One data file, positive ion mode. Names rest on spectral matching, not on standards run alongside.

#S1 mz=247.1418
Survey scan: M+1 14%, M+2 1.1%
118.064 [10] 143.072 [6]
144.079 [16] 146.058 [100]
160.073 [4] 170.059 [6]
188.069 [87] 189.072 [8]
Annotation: Ion formula C14H19N2O2+; adduct and structure open. Likely class: Carboxylic acids and derivatives. Retention time: 3.5 min. Energy setting: 17.
Peaks: 188.069 C11H10NO2+ (C3H9N lost) | 170.059 C11H8NO+ (C3H11NO lost) | 160.073 C10H10NO+ (C4H9NO lost) | 146.058 C9H8NO+ (C5H11NO lost) | 144.079 C10H10N+ (C4H9NO2 lost) | 118.064 C8H8N+ (C6H11NO2 lost)

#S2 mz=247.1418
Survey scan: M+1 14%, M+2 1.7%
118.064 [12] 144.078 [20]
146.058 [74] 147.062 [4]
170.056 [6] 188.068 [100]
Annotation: Ion formula C14H19N2O2+; adduct and structure open. Likely class: Carboxylic acids and derivatives. Retention time: 3.7 min. Energy setting: 17.
Peaks: 188.068 C11H10NO2+ (C3H9N lost) | 146.058 C9H8NO+ (C5H11NO lost) | 144.078 C10H10N+ (C4H9NO2 lost) | 118.064 C8H8N+ (C6H11NO2 lost)

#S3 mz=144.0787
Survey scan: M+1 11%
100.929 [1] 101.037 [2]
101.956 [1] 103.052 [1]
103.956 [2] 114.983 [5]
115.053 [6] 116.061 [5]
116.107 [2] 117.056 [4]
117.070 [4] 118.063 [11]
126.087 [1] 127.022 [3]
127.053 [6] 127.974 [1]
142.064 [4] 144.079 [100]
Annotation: Ion formula C10H10N+; adduct and structure open. Retention time: 3.8 min. Energy setting: 9.
Peaks: 144.079 C10H10N+ precursor | 127.053 C10H7+ (NH3 lost) | 118.063 C8H8N+ (C2H2 lost) | 117.056 C8H7N+• | 116.061 C9H8+• | 115.053 C9H7+ (CH3N lost) | 103.052 C8H7+ (C2H3N lost) | 101.037 C8H5+ (C2H5N lost)

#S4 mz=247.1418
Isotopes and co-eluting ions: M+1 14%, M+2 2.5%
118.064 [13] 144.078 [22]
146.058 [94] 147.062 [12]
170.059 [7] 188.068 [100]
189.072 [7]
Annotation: Ion formula C14H19N2O2+; adduct and structure open. Likely class: Carboxylic acids and derivatives. Retention time: 3.9 min. Energy setting: 17.
Peaks: 188.068 C11H10NO2+ (C3H9N lost) | 170.059 C11H8NO+ (C3H11NO lost) | 146.058 C9H8NO+ (C5H11NO lost) | 118.064 C8H8N+ (C6H11NO2 lost)

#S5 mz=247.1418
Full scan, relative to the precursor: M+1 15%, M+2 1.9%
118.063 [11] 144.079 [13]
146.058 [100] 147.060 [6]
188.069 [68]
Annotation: Ion formula C14H19N2O2+; adduct and structure open. Likely class: Carboxylic acids and derivatives. Retention time: 4.0 min. Energy setting: 17.
Peaks: 188.069 C11H10NO2+ (C3H9N lost) | 146.058 C9H8NO+ (C5H11NO lost) | 144.079 C10H10N+ (C4H9NO2 lost) | 118.063 C8H8N+ (C6H11NO2 lost)

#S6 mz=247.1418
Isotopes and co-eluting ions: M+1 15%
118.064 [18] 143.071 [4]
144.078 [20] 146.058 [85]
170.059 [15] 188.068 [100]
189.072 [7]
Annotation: Ion formula C14H19N2O2+; adduct and structure open. Likely class: Carboxylic acids and derivatives. Retention time: 4.2 min. Energy setting: 17.
Peaks: 188.068 C11H10NO2+ (C3H9N lost) | 170.059 C11H8NO+ (C3H11NO lost) | 146.058 C9H8NO+ (C5H11NO lost) | 118.064 C8H8N+ (C6H11NO2 lost)

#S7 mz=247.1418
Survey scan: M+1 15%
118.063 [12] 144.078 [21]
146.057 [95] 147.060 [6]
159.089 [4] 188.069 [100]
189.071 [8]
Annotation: Ion formula C14H19N2O2+; adduct and structure open. Likely class: Carboxylic acids and derivatives. Retention time: 4.3 min. Energy setting: 17.
Peaks: 188.069 C11H10NO2+ (C3H9N lost) | 159.089 C10H11N2+ (C4H8O2 lost) | 146.057 C9H8NO+ (C5H11NO lost) | 118.063 C8H8N+ (C6H11NO2 lost)

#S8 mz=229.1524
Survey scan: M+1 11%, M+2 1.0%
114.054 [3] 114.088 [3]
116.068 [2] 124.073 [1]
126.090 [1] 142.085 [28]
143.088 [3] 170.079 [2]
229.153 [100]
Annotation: Ion formula C11H21N2O3+; adduct and structure open. Retention time: 4.4 min. Energy setting: 16.
Candidates, with the chance of each: 55% Tmap, CC(C(=O)N1CCCC1C(=O)[O-])[N+](C)(C)C as [M]+ | 3% C[N+](C)(C)CCC(=O)N1CCCC1C(=O)O as [M]+ (in silico) | 42% something else
Peaks: 229.153 C11H21N2O3+ precursor | 170.079 C8H12NO3+ (C3H9N lost) | 142.085 C7H12NO2+ (C4H9NO lost) | 126.090 C7H12NO+ (C4H9NO2 lost) | 114.054 C5H8NO2+ (C6H13NO lost)

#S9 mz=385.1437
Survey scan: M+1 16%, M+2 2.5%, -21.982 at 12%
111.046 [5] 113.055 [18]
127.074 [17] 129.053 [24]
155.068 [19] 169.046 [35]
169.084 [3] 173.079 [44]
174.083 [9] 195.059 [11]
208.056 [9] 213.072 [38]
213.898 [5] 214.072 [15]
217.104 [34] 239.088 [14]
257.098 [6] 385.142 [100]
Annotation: Ion C16H26NaO9+, likely [M+Na]+ of C16H26O9; structure open. Likely class: Carboxylic acids and derivatives. Retention time: 4.4 min. Energy setting: 28.
Candidates for C16H26O9 [M+Na]+, with the chance of each: 19% O=C(O)CCCCC(=O)OCCOC(=O)CCCCC(=O)OCCO (in silico) | 81% something else
Peaks: 385.142 C16H26NaO9+ precursor | 239.088 C12H15O5+ (C4H11NaO4 lost) | 217.104 C10H17O5+ (C6H9NaO4 lost) | 213.072 C8H14NaO5+ (C8H12O4 lost) | 173.079 C8H13O4+ | 169.084 C9H13O3+ | 169.046 C6H10NaO4+ | 155.068 C8H11O3+ | 129.053 C6H9O3+ | 127.074 C7H11O2+ | 113.055 C4H10NaO2+

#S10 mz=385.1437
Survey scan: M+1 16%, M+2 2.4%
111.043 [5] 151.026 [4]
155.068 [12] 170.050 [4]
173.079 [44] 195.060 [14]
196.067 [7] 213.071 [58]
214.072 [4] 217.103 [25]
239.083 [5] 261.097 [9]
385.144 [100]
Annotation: Ion C16H26NaO9+, likely [M+Na]+ of C16H26O9; structure open. Likely class: Carboxylic acids and derivatives. Retention time: 4.5 min. Energy setting: 28.
Candidates for C16H26O9 [M+Na]+, with the chance of each: 19% O=C(O)CCCCC(=O)OCCOC(=O)CCCCC(=O)OCCO (in silico) | 81% something else
Peaks: 385.144 C16H26NaO9+ precursor | 213.071 C8H14NaO5+ (C8H12O4 lost) | 195.060 C8H12NaO4+ (C8H14O5 lost) | 173.079 C8H13O4+ | 155.068 C8H11O3+ | 111.043 C6H7O2+

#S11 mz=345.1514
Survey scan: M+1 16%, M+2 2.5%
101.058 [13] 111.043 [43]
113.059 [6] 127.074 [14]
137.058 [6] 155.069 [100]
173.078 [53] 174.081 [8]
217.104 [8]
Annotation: Tentative composition C16H25O8+. Retention time: 4.5 min. Energy setting: 25.
Peaks: 217.104 C10H17O5+ (C6H8O3 lost) | 173.078 C8H13O4+ (C8H12O4 lost) | 155.069 C8H11O3+ (C8H14O5 lost) | 137.058 C8H9O2+ | 127.074 C7H11O2+ | 113.059 C6H9O2+ | 111.043 C6H7O2+ | 101.058 C5H9O2+

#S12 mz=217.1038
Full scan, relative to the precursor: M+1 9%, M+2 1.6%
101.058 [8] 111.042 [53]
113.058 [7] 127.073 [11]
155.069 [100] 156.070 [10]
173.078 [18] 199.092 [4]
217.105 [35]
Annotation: Ion formula C10H17O5+; adduct and structure open. May be an in-source fragment. Retention time: 4.5 min. Energy setting: 14.9.
Peaks: 217.105 C10H17O5+ precursor | 173.078 C8H13O4+ (C2H4O lost) | 155.069 C8H11O3+ (C2H6O2 lost) | 127.073 C7H11O2+ (C3H6O3 lost) | 113.058 C6H9O2+ (C4H8O3 lost) | 111.042 C6H7O2+ (C4H10O3 lost) | 101.058 C5H9O2+ (C5H8O3 lost)

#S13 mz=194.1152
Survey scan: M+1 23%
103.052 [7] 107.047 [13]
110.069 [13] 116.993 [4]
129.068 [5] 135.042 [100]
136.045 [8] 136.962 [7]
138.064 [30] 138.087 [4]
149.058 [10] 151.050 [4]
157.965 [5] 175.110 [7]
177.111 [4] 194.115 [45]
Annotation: Ion formula C11H16NO2+; adduct and structure open. Retention time: 4.7 min. Energy setting: 13.
Peaks: 194.115 C11H16NO2+ precursor | 149.058 C9H9O2+ (C2H7N lost) | 135.042 C8H7O2+ (C3H9N lost) | 129.068 C10H9+ (CH7NO2 lost) | 107.047 C7H7O+ (C4H9NO lost) | 103.052 C8H7+ (C3H9NO2 lost)

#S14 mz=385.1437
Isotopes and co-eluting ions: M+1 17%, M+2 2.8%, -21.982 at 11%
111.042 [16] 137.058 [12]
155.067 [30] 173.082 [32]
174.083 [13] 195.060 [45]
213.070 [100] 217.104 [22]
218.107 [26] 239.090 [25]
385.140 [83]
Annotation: Ion C16H26NaO9+, likely [M+Na]+ of C16H26O9; structure open. Likely class: Carboxylic acids and derivatives. Retention time: 4.7 min. Energy setting: 28.
Candidates for C16H26O9 [M+Na]+, with the chance of each: 19% O=C(O)CCCCC(=O)OCCOC(=O)CCCCC(=O)OCCO (in silico) | 81% something else
Peaks: 385.140 C16H26NaO9+ precursor | 239.090 C12H15O5+ (C4H11NaO4 lost) | 217.104 C10H17O5+ (C6H9NaO4 lost) | 213.070 C8H14NaO5+ (C8H12O4 lost) | 195.060 C8H12NaO4+ (C8H14O5 lost) | 137.058 C8H9O2+ | 111.042 C6H7O2+

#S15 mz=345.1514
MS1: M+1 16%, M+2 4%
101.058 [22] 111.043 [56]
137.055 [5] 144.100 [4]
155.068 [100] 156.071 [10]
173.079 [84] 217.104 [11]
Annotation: Ion formula C16H25O8+; adduct and structure open. Retention time: 4.7 min. Energy setting: 25.
Peaks: 217.104 C10H17O5+ (C6H8O3 lost) | 173.079 C8H13O4+ (C8H12O4 lost) | 155.068 C8H11O3+ (C8H14O5 lost) | 111.043 C6H7O2+ | 101.058 C5H9O2+

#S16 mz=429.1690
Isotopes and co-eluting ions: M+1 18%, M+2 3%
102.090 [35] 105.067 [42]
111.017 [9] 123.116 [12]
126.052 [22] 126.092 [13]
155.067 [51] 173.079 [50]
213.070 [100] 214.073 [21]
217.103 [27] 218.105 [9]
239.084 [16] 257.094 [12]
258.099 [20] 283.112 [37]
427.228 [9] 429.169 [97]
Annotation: Ion C18H30NaO10+, likely [M+Na]+ of C18H30O10; structure open. Likely class: Carboxylic acids and derivatives. Another ion of the same compound would help confirm this. Retention time: 4.9 min. Energy setting: 32.
Peaks: 429.169 C18H30NaO10+ precursor | 283.112 C12H20NaO6+ (C6H10O4 lost) | 213.070 C8H14NaO5+ | 173.079 C8H13O4+ | 155.067 C6H12NaO3+

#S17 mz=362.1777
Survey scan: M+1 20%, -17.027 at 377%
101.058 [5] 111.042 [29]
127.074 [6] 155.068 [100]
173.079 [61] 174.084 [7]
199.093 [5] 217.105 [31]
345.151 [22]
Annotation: Ion formula C16H28NO8+; adduct and structure open. Likely class: Carboxylic acids and derivatives. Retention time: 5.1 min. Energy setting: 27.
Peaks: 345.151 C16H25O8+ (NH3 lost) | 217.105 C10H17O5+ (C6H11NO3 lost) | 173.079 C8H13O4+ (C8H15NO4 lost) | 155.068 C8H11O3+ | 127.074 C7H11O2+ | 111.042 C6H7O2+ | 101.058 C5H9O2+

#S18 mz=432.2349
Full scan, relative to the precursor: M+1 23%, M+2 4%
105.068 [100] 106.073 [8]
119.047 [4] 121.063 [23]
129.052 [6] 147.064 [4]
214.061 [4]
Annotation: Ion C24H34NO6+, likely [M+NH4]+ of C24H30O6; structure open. Retention time: 5.2 min. Energy setting: 32.
Peaks: 147.064 C6H11O4+ | 129.052 C6H9O3+ | 121.063 C8H9O+ | 119.047 C8H7O+ | 105.068 C8H9+

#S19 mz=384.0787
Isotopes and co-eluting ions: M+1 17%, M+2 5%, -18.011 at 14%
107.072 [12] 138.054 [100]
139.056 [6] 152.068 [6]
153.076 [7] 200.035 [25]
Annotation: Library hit: Pantoprazole; C16H15F2N3O4S; [M+H]+; S(=O)(Cc1nccc(OC)c1OC)c1nc2ccc(OC(F)F)cc2[nH]1. Compound class: Benzimidazoles. Retention time: 5.2 min. Energy setting: 28.
Peaks: 152.068 C8H10NO2+ from *Cc1nccc(OC)c1OC

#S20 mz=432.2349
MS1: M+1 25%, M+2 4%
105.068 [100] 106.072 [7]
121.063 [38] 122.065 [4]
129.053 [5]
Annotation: Ion C24H34NO6+, likely [M+NH4]+ of C24H30O6; structure open. Retention time: 5.3 min. Energy setting: 32.
Peaks: 129.053 C6H9O3+ | 121.063 C8H9O+ | 105.068 C8H9+

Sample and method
Organism or sample type: Homo sapiens
MS platform: Agilent 6550 QTOF
Method: RPLC positive mode
Material: follicular fluid
Run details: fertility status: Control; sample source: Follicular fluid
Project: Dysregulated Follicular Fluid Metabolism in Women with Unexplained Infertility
